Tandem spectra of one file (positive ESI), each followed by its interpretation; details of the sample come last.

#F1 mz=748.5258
184.0720 ... 4 C5H15NO4P+; 292.2994 ... 1 C20H38N+; 305.2854 ... 1; 359.2567 ... 30 C23H35O3+; 361.2735 ... 3 C23H37O3+; 388.2608 ... 2; 390.2767 ... 17; 482.2621 ... 2; 607.5057 ... 12; 730.5152 ... 1; 748.5267 ... 100 C43H75NO7P+ precursor.
Result: The ion is C43H75NO7P+. Class: Glycerophospholipids. Elutes at 386 s.

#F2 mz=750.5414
184.0730 ... 6 C5H15NO4P+; 185.0765 ... 2; 203.1792 ... 1 C15H23+; 292.2997 ... 1 C20H38N+; 305.2849 ... 1; 361.2738 ... 29 C23H37O3+; 364.2549 ... 1; 387.2881 ... 3 C25H39O3+; 390.2758 ... 18 C20H41NO4P+; 484.2825 ... 3 C25H43NO6P+; 609.5223 ... 12 C41H69O3+ (C2H8NO4P lost); 732.5349 ... 2 C43H75NO6P+ (H2O lost); 750.5437 ... 100 C43H77NO7P+ precursor.
Result: The ion is C43H77NO7P+. Elutes at 411 s.

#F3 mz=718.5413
184.0729 ... 36 C5H15NO4P+; 577.5168 ... 100 C37H69O4+ (C2H8NO4P lost).
Result: The ion is C39H77NO8P+. Elutes at 411 s.

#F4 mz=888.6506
124.9978 ... 1; 184.0728 ... 14 C5H15NO4P+; 229.1463 ... 1 C15H19NO+•; 309.2787 ... 1 C20H37O2+; 383.2390 ... 2; 463.2280 ... 1; 468.2123 ... 1 C23H35NO7P+; 812.4977 ... 1; 812.5883 ... 3; 812.6140 ... 6 C46H87NO8P+ (C6H4 lost); 828.4619 ... 6; 871.3923 ... 2; 888.6442 ... 100 C52H91NO8P+ precursor.
Result: Fragments are those of a phosphatidylcholine. Mass fits PC 44:7, C52H90NO8P, as [M+H]+. Only the total of carbons and double bonds is known. Elutes at 423 s.

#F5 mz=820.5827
170.0600 ... 3 C11H8NO+; 184.0740 ... 8 C5H15NO4P+; 651.5361 ... 52; 673.5078 ... 3; 679.5613 ... 4; 761.5760 ... 3; 761.6176 ... 2; 762.5950 ... 19; 787.4591 ... 2; 810.6046 ... 2; 811.6117 ... 3; 820.5840 ... 100 C47H83NO8P+ precursor.
Result: The ion is C47H83NO8P+. Elutes at 412 s.

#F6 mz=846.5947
120.0191 ... 1; 184.0746 ... 17 C12H10NO+; 536.3661 ... 1; 612.5463 ... 1; 661.5921 ... 1; 661.6282 ... 2 C47H81O+ (C2H4NO7P lost); 734.5617 ... 2 C47H77NO3P+ (C2H8O5 lost); 743.4257 ... 1; 786.4751 ... 11; 843.8482 ... 2; 846.5979 ... 100 C49H85NO8P+ precursor.
Result: Level 4: C49H85NO8P+. Elutes at 392 s.

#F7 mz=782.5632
146.9809 ... 2 C2H5NaO4P+; 184.0721 ... 1; 467.2542 ... 1; 577.5179 ... 4; 599.4974 ... 11; 723.4899 ... 15 C39H73NaO8P+ (C3H9N lost); 724.5194 ... 1; 760.5693 ... 1; 782.5642 ... 100 C42H82NNaO8P+ precursor.
Result: The ion is C42H82NNaO8P+. Elutes at 402 s.

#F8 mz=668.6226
283.2633 ... 15 C18H35O2+; 311.2945 ... 17 C20H39O2+; 386.3587 ... 1; 668.6163 ... 100 C41H82NO5+ precursor.
Result: Best ion formula, uncertain: C41H82NO5+. Elutes at 411 s.

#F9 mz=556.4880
283.2197 ... 5; 285.2413 ... 44 C17H33O3+; 299.2607 ... 8; 311.2548 ... 28; 313.2717 ... 25 C19H37O3+; 521.4553 ... 100 C33H61O4+ (H2O + NH3 lost); 556.4885 ... 24 C33H66NO5+ precursor.
Result: Ion C33H66NO5+, likely [M+NH4]+ of C33H62O5; structure open. Elutes at 421 s.

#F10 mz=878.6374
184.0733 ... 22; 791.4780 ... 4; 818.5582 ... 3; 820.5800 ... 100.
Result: No confident match or formula. Elutes at 389 s.

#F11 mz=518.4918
250.2581 ... 8; 262.2526 ... 89 C18H32N+; 280.2611 ... 11; 488.4867 ... 6; 500.4818 ... 5 C34H62NO+ (H2O lost); 518.4918 ... 100 C34H64NO2+ precursor.
Result: Ion C34H64NO2+, likely [M+H-H2O]+ of C34H65NO3; structure open. Elutes at 385 s.

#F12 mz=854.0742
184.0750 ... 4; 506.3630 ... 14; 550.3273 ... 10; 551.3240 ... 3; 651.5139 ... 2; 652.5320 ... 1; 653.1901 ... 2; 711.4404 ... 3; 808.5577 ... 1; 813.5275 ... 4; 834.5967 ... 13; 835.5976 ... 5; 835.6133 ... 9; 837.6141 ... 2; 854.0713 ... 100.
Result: Unassigned. Elutes at 407 s.

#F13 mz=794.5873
184.0737 ... 18; 185.0776 ... 4; 605.5475 ... 43 C39H73O4+ (C3H12NO6P lost); 653.5372 ... 10 C39H73O7+ (C3H12NO3P lost); 735.5650 ... 25; 736.5737 ... 100; 777.5596 ... 3; 794.5891 ... 43 C42H85NO10P+ precursor.
Result: Lipid: PG 36:1 (C42H81O10P, [M+NH4]+). Only the total of carbons and double bonds is known. Elutes at 391 s.

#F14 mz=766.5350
184.0735 ... 16 C5H15NO4P+; 339.2896 ... 8 C21H39O3+; 581.5394 ... 4; 625.5186 ... 100 C41H69O4+ (C2H8NO4P lost).
Result: The ion is C43H77NO8P+. Elutes at 394 s.

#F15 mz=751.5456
184.0738 ... 14 C9H12O4+•; 387.2755 ... 3; 579.5322 ... 100 C37H71O4+ (C3H9O6P lost); 610.5185 ... 9; 734.5590 ... 33; 751.5390 ... 23 C40H80O10P+ precursor.
Result: The ion is C40H80O10P+. Class: Glycerophospholipids. Elutes at 390 s.

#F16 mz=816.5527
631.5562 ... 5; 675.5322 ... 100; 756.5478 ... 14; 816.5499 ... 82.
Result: Lipid: PE 42:8 (C47H78NO8P, [M+H]+). Elutes at 394 s.

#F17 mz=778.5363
184.0729 ... 3; 579.5316 ... 3; 637.5169 ... 100 C42H69O4+ (C2H8NO4P lost); 760.5864 ... 10; 761.5871 ... 11; 778.5352 ... 85 C44H77NO8P+ precursor.
Result: [M+H]+ of PE 39:6, C44H76NO8P (rule-based lipid annotation). Elutes at 399 s.

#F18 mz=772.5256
184.0725 ... 1 C5H15NO4P+; 385.2721 ... 36; 388.2600 ... 15 C20H39NO4P+; 508.2908 ... 1; 623.4922 ... 4; 623.5109 ... 1; 631.5031 ... 11; 754.5120 ... 1; 758.5577 ... 5; 764.5208 ... 5; 772.5182 ... 100 C45H75NO7P+ precursor.
Result: [M+H]+ of C45H74NO7P. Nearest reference: PE O-40:9; the fit is partial. Elutes at 375 s.

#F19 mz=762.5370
184.0729 ... 76 C5H15NO4P+; 185.0757 ... 21; 186.0765 ... 6; 280.3038 ... 6; 293.2814 ... 4; 357.0659 ... 3; 371.0929 ... 4; 373.1036 ... 4; 378.2782 ... 36; 385.2722 ... 100; 452.3216 ... 4; 508.2785 ... 5 C27H43NO6P+; 621.5135 ... 27; 744.5087 ... 4; 760.1381 ... 5.
Result: The ion is C44H77NO7P+. Elutes at 411 s.

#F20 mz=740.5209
313.2734 ... 10 C19H37O3+; 599.5014 ... 100 C39H67O4+ (C2H8NO4P lost); 740.5194 ... 61 C41H75NO8P+ precursor.
Result: The ion is C41H75NO8P+. Elutes at 386 s.

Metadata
Organism or sample type: Mus musculus
Health: control
Genotype: db/m control
Material: Retina
Method: positive ion mode
Project: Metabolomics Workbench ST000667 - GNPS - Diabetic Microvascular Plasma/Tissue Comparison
